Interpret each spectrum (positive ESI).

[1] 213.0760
strong (>30%): 91.054 [C7H7+] 119.050 [C8H7O+] 123.044 [C7H7O2+] 125.024 [C6H5O3+] 131.050 [C9H7O+] 147.045 151.039 [C8H7O3+]
medium (5-30%): 95.050 103.056 105.043 107.050 [C7H7O+] 121.066 [C8H9O+] 165.054 [C9H9O3+] 166.099
Annotation: The ion is C10H13O5+. Confidence 0.99. RT = 25 s

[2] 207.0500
strong (>30%): 68.998 101.024 [C4H5O3+] 111.008 [C5H3O3+] 139.002 143.034 [C6H7O4+]
medium (5-30%): 87.008 [C3H3O3+] 91.055 112.013 115.003 [C4H3O4+] 119.034 [C4H7O4+] 125.024 [C6H5O3+] 129.018 [C5H5O4+] 146.060 164.070
Annotation: C7H11O7+; most likely C7H10O7 as [M+H]+. No structure assigned. Class: Carboxylic acids and derivatives. Confidence 1.00. RT = 29 s.
Ranked candidates for C7H10O7 [M+H]+: 2-hydroxy-2-(2-methoxy-2-oxoethyl)butanedioic acid, COC(=O)CC(O)(CC(=O)O)C(=O)O (37%); 3-Hydroxy-3-(methoxycarbonyl)pentanedioic acid, COC(=O)C(O)(CC(=O)O)CC(=O)O (6%); other (57%)

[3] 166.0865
strong (>30%): 103.055 [C8H7+] 120.081 [C8H10N+ phenylalanine immonium]
medium (5-30%): 91.055 93.071 [C7H9+] 105.045 121.085
weak (<5%): 77.040 79.055 92.056 95.049 [C6H7O+] 102.048 104.059 107.051 118.065 [C8H8N+]
Annotation: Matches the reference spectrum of Phenylalanine. Formula C9H11NO2, ion [M+H]+, structure NC(Cc1ccccc1)C(=O)O. Belongs to Organic acids and derivatives > Carboxylic acids and derivatives. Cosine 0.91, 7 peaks. RT = 32 s

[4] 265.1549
strong (>30%): 145.028 [C9H5O2+] 177.055 [C10H9O3+ feruloyl acylium]
medium (5-30%): 117.034 [C8H5O+] 146.031 149.057 178.060
weak (<5%): 89.039 [C7H5+] 134.038 135.040
Annotation: Neutral formula C14H20N2O3 ([M+H]+); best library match Feruloylputrescine, SMILES COc1cc(C=CC(=O)NCCCCN)ccc1O. Class: Cinnamic acids and derivatives. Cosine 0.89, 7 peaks. RT = 67 s

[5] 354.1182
strong (>30%): 146.060 [C9H8NO+] 188.070 [C11H10NO2+]
medium (5-30%): 128.053 135.119 147.064 158.058 174.054 [C10H8NO2+] 189.074 192.066 [C10H10NO3+] 196.073 212.069 216.065 [C12H10NO3+] 270.077
Annotation: C16H20NO8+; most likely C16H19NO8 as [M+H]+. No structure assigned. Confidence 0.99. RT = 85 s.
Ranked candidates for C16H19NO8 [M+H]+: O=C(O)CC1C(=O)N(C2OC(CO)C(O)C(O)C2O)c2ccccc21 (8%); O=C1Nc2ccccc2C1CC(=O)C1(O)C(O)OC(CO)C(O)C1O (4%); O=C(O)Cc1[nH]c2ccccc2c1OC1C(O)OC(CO)C(O)C1O (3%); other (85%)

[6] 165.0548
strong (>30%): 91.055 [C7H7+] 119.049 [C8H7O+] 147.044 [C9H7O2+]
medium (5-30%): 92.058 95.049 [C6H7O+] 120.052 148.048
weak (<5%): 89.040 105.046 123.046
Annotation: The ion is C9H9O3+. Class: Cinnamic acids and derivatives. Confidence 1.00. RT = 115 s

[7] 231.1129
strong (>30%): 143.072 [C10H9N+•] 158.097 [C11H12N+]
medium (5-30%): 130.065 [C9H8N+ indolylmethyl (quinolinium)] 144.079 146.060 [C9H8NO+] 154.065 [C11H8N+] 156.080 [C11H10N+] 157.086 159.099 168.081 [C12H10N+]
weak (<5%): 117.057 118.065 [C8H8N+] 172.075 214.087 [C13H12NO2+]
Annotation: Tetrahydroharman-3-carboxylic acid, C13H14N2O2, [M+H]+, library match (level 2). SMILES CC1NC(C(=O)O)Cc2c1[nH]c1ccccc21 A positional isomer or stereoisomer could give the same spectrum. Belongs to Alkaloids and derivatives > Harmala alkaloids. RT = 117 s

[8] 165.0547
strong (>30%): 91.055 [C7H7+] 119.049 [C8H7O+] 147.043 [C9H7O2+]
medium (5-30%): 89.038 [C7H5+] 92.058 95.049 [C6H7O+] 120.054
weak (<5%): 105.044 117.034 129.045 148.049
Annotation: The ion is C9H9O3+. Class: Cinnamic acids and derivatives. Confidence 1.00. RT = 124 s

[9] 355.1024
strong (>30%): 163.039 [C9H7O3+]
medium (5-30%): 135.044 [C8H7O2+] 145.028 [C9H5O2+] 164.043
weak (<5%): 117.034 [C8H5O+] 146.033 165.042 177.055 181.050 327.077
Annotation: Level 2: Chlorogenic Acid | C16H18O9 | [M+H]+ | O=C(C=Cc1ccc(O)c(O)c1)OC1CC(O)(C(=O)O)CC(O)C1O Could also be Cryptochlorogenic acid (O=C(C=Cc1ccc(O)c(O)c1)OC1C(O)CC(O)(C(=O)O)CC1O). Compound class: Organooxygen compounds. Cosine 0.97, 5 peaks. RT = 126 s

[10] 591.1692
strong (>30%): 307.079 [C13H16NaO7+]
medium (5-30%): 185.042 [C6H10NaO5+] 308.082 341.055
weak (<5%): 145.026 145.049 186.045 309.084 323.044 445.081
Annotation: The ion is C26H32NaO14+. Confidence 0.96. RT = 130 s

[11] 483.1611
strong (>30%): 146.060 [C9H8NO+] 174.055 [C10H8NO2+] 188.071 [C11H10NO2+] 216.067 [C12H10NO3+]
medium (5-30%): 102.055 [C4H8NO2+] 147.064 148.061 [C5H10NO4+] 163.038 189.072 212.074 275.101 307.082 [C15H15O7+] 321.108 [C15H17N2O6+] 363.124
Annotation: C21H27N2O11+; most likely C21H26N2O11 as [M+H]+. No structure assigned. Confidence 0.97. RT = 141 s

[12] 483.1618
strong (>30%): 146.060 [C9H8NO+] 174.054 [C10H8NO2+] 188.071 [C11H10NO2+]
medium (5-30%): 102.053 147.065 148.059 189.074 216.066 [C12H10NO3+] 243.076 [C13H11N2O3+] 261.087 [C13H13N2O4+] 275.104 [C14H15N2O4+] 307.082 [C15H15O7+] 321.110 363.121
Annotation: C21H27N2O11+; most likely C21H26N2O11 as [M+H]+. No structure assigned. Confidence 0.98. RT = 142 s

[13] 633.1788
strong (>30%): 187.036 [C9H8NaO3+] 307.079 [C13H16NaO7+] 349.089 [C15H18NaO8+]
medium (5-30%): 185.043 350.091
weak (<5%): 186.998 188.037 308.085 349.016 351.095 383.066
Annotation: C28H34NaO15+; most likely C28H34O15 as [M+Na]+. No structure assigned. Confidence 0.91. RT = 144 s

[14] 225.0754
strong (>30%): 91.055 [C7H7+] 119.049 [C8H7O+] 147.044 [C9H7O2+] 149.024 [C8H5O3+] 164.046 [C9H8O3+•] 175.039 [C10H7O3+] 192.042 [C10H8O4+•]
medium (5-30%): 118.041 [C8H6O+•] 132.019 135.045 [C8H7O2+] 136.052 177.018 [C9H5O4+] 179.070 [C10H11O3+] 207.064 [C11H11O4+]
Annotation: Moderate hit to Sinapic acid, COc1cc(C=CC(=O)O)cc(OC)c1O; C11H12O5 as [M+H]+. The formula is firmer than the structure. Compound class: Phenylpropanoids and polyketides > Cinnamic acids and derivatives. RT = 172 s

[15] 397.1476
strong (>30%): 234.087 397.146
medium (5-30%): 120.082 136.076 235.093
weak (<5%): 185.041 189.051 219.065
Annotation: Unknown. RT = 172 s

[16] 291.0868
strong (>30%): 123.044 [C7H7O2+] 139.039 [C7H7O3+] 147.044 [C9H7O2+]
medium (5-30%): 119.049 [C8H7O+] 140.042 143.049 [C10H7O+] 161.060 [C10H9O2+] 165.055 [C9H9O3+] 179.071 [C10H11O3+] 189.055 [C11H9O3+] 207.065 [C11H11O4+]
weak (<5%): 124.048 163.038 [C9H7O3+] 177.056
Annotation: Neutral formula C15H14O6 ([M+H]+); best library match epicatechin, SMILES Oc1cc(O)c2c(c1)OC(c1ccc(O)c(O)c1)C(O)C2. The spectrum does not separate it from 3`,4,4`,5,7-Pentahydroxyflavan (Oc1cc(O)c2c(c1)OC(c1ccc(O)c(O)c1)CC2O). (Flavonoids). RT = 185 s

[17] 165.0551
strong (>30%): 91.055 [C7H7+] 119.050 [C8H7O+]
medium (5-30%): 105.046 120.052 129.045 147.045 [C9H7O2+]
weak (<5%): 148.049
Annotation: The ion is C9H9O3+. Class: Cinnamic acids and derivatives. Confidence 1.00. RT = 196 s

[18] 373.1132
strong (>30%): 105.034 [C7H5O+] 179.070 [C10H11O3+]
medium (5-30%): 106.034 123.043 141.020 147.044 180.073 197.083
weak (<5%): 85.029 [C4H5O2+] 95.011 113.023 159.030 209.043 243.085
Annotation: [M+H]+, C16H20O10, O=C(OCC(O)COC1OC(C(=O)O)C(O)C(O)C1O)c1ccccc1, 6-(3-benzoyloxy-2-hydroxypropoxy)-3,4,5-trihydroxyoxane-2-carboxylic acid [level 2] Regioisomers cannot be ruled out by MS2. Compound class: Organic oxygen compounds / Organooxygen compounds. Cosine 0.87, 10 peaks. RT = 197 s

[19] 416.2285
strong (>30%): 145.049 [C6H9O4+] 202.108 [C9H16NO4+]
medium (5-30%): 115.038 123.117 [C9H15+] 136.075 [C8H10NO+] 159.065 [C7H11O4+] 203.112 216.123 [C10H18NO4+] 223.106 228.123 [C11H18NO4+] 416.228 [C20H34NO8+ (precursor)]
weak (<5%): 81.072 102.092 287.058
Annotation: C20H34NO8+; most likely C20H33NO8 as [M+H]+. No structure assigned. Confidence 0.93. RT = 208 s.
Ranked candidates for C20H33NO8 [M+H]+: COC(=O)CCC(=O)OC1CC(C)(C)N(CCOC(=O)CCC(=O)O)C(C)(C)C1 (in silico) (21%); other (79%)

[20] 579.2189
strong (>30%): 149.060 [C9H9O2+] 151.039 [C8H7O3+] 177.055 [C10H9O3+] 188.071 [C11H10NO2+] 195.065 [C10H11O4+] 205.098 [C11H13N2O2+] 287.055 [C15H11O6+]
medium (5-30%): 133.066 [C9H9O+] 151.076 [C9H11O2+] 159.092 [C10H11N2+] 165.054 [C9H9O3+] 288.058 353.151 399.154 [C21H23N2O6+]
Annotation: C27H35N2O12+; most likely C27H34N2O12 as [M+H]+. No structure assigned. Confidence 0.95. RT = 219 s

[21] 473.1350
strong (>30%): 108.045 [C6H6NO+] 156.077 [C6H10N3O2+] 254.102 [C12H16NO5+] 311.081 [C12H15N4O4S+] 353.092 [C14H17N4O5S+] 473.135 [C18H25N4O9S+ (precursor)]
medium (5-30%): 134.060 [C8H8NO+] 156.012 [C6H6NO2S+] 157.079 218.023 [C6H8N3O4S+] 255.106 270.097 [C12H16NO6+] 318.065 [C12H16NO7S+] 354.094
Annotation: C18H25N4O9S+; most likely C18H24N4O9S as [M+H]+. No structure assigned. Class: Benzene and substituted derivatives. Confidence 1.00. RT = 220 s.
Ranked candidates for C18H24N4O9S [M+H]+: COc1cc(NS(=O)(=O)c2ccc(NC3OC(CO)C(O)C(O)C3O)cc2)nc(OC)n1 (in silico) (18%); other (82%)

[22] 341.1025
strong (>30%): 147.044 [C9H7O2+]
medium (5-30%): 119.050 [C8H7O+] 131.049 [C9H7O+] 148.048 159.045 177.054 [C10H9O3+]
weak (<5%): 91.057 103.054 107.049 132.054 145.046 165.053 175.036 178.059
Annotation: The ion is C19H17O6+. Confidence 0.99. RT = 230 s

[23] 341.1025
strong (>30%): 147.044 [C9H7O2+] 177.054 [C10H9O3+]
medium (5-30%): 103.055 [C8H7+] 119.048 [C8H7O+] 131.049 [C9H7O+] 148.049 159.044 [C10H7O2+] 165.053 175.038
weak (<5%): 91.056 105.045 132.051 160.046 178.058
Annotation: The ion is C19H17O6+. Confidence 0.99. RT = 232 s

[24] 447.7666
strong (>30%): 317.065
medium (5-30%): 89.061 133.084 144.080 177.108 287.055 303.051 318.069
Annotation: Unknown. RT = 258 s

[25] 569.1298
strong (>30%): 105.034 [C7H5O+] 303.050 [C15H11O7+]
medium (5-30%): 304.054
weak (<5%): 106.037 123.044 127.039 207.063 249.075 267.084 305.054
Annotation: The ion is C28H25O13+. Class: Flavonoids. Confidence 1.00. RT = 285 s

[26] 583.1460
strong (>30%): 317.065 [C16H13O7+]
medium (5-30%): 105.034 [C7H5O+] 318.069 558.015
weak (<5%): 105.003 207.064 267.088 319.067 455.985
Annotation: C29H27O13+; most likely C29H26O13 as [M+H]+. No structure assigned. Class: Flavonoids. Confidence 0.97. RT = 296 s.
Ranked candidates for C29H26O13 [M+H]+: COc1cc(-c2oc3cc(O)cc(O)c3c(=O)c2OC2OC(COC(=O)c3ccccc3)C(O)C(O)C2O)ccc1O (in silico) (7%); COc1cc(O)c2c(=O)c(OC3OC(COC(=O)c4ccccc4)C(O)C(O)C3O)c(-c3ccc(O)c(O)c3)oc2c1 (in silico) (6%); other (87%)

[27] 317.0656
strong (>30%): 302.042 [C15H10O7+•] 317.065 [C16H13O7+ (precursor)]
medium (5-30%): 153.018 [C7H5O4+] 229.050 [C13H9O4+] 245.046 246.052 [C13H10O5+•] 257.046 273.041 274.046 285.040 [C15H9O6+] 303.046
weak (<5%): 217.050 [C12H9O4+] 218.055 228.043
Annotation: The ion is C16H13O7+. Class: Flavonoids. Confidence 1.00. RT = 304 s

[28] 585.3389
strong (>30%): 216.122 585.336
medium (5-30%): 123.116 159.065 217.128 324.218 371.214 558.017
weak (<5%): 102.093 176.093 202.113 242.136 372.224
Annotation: Not annotated. RT = 343 s

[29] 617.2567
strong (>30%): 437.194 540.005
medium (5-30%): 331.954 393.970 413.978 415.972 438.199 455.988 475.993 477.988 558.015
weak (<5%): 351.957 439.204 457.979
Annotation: Unknown. RT = 379 s

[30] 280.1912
strong (>30%): 224.127 [C12H18NO3+] 280.190 [C16H26NO3+ (precursor)]
medium (5-30%): 150.089 152.107 [C9H14NO+] 194.081 [C10H12NO3+] 195.090 [C10H13NO3+•] 225.132
Annotation: C16H26NO3+; most likely C16H25NO3 as [M+H]+. No structure assigned. Confidence 0.97. RT = 418 s

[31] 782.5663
strong (>30%): 184.073
medium (5-30%): 146.982 [C2H5NaO4P+] 577.517 599.497 723.494 [C39H73NaO8P+] 724.498 782.568 [C42H82NNaO8P+ (precursor)]
weak (<5%): 86.097 185.075 203.055 578.524 600.503 603.538 645.583
Annotation: The ion is C42H82NNaO8P+. Class: Glycerophospholipids. Confidence 0.97. RT = 542 s

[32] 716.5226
strong (>30%): 575.504 [C37H67O4+] 576.508
medium (5-30%): 109.103 263.239 282.282 306.279 [C20H36NO+] 577.513 578.516 601.521 602.518 603.529
weak (<5%): 203.052 337.269 599.495
Annotation: [M+H]+ of PE 34:2, C39H74NO8P (rule-based lipid annotation). RT = 568 s

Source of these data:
Source given for the study: food metagenome
Mass spectrometer: maXis
Study design: A survey of commercially available and homemade beverages (beer, wine, spirits, coffee, tea, milk, juices, soda, kombucha) profiled by untargeted LC-MS/MS for a global foodomics reference. Samples are different beverage types without designed replicates or interventions.
Method: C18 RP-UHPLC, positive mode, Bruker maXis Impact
Extract: ethanol extraction
Material: cranberry juice
Beverage category: cranberry
Title: GFOP beverage
Repository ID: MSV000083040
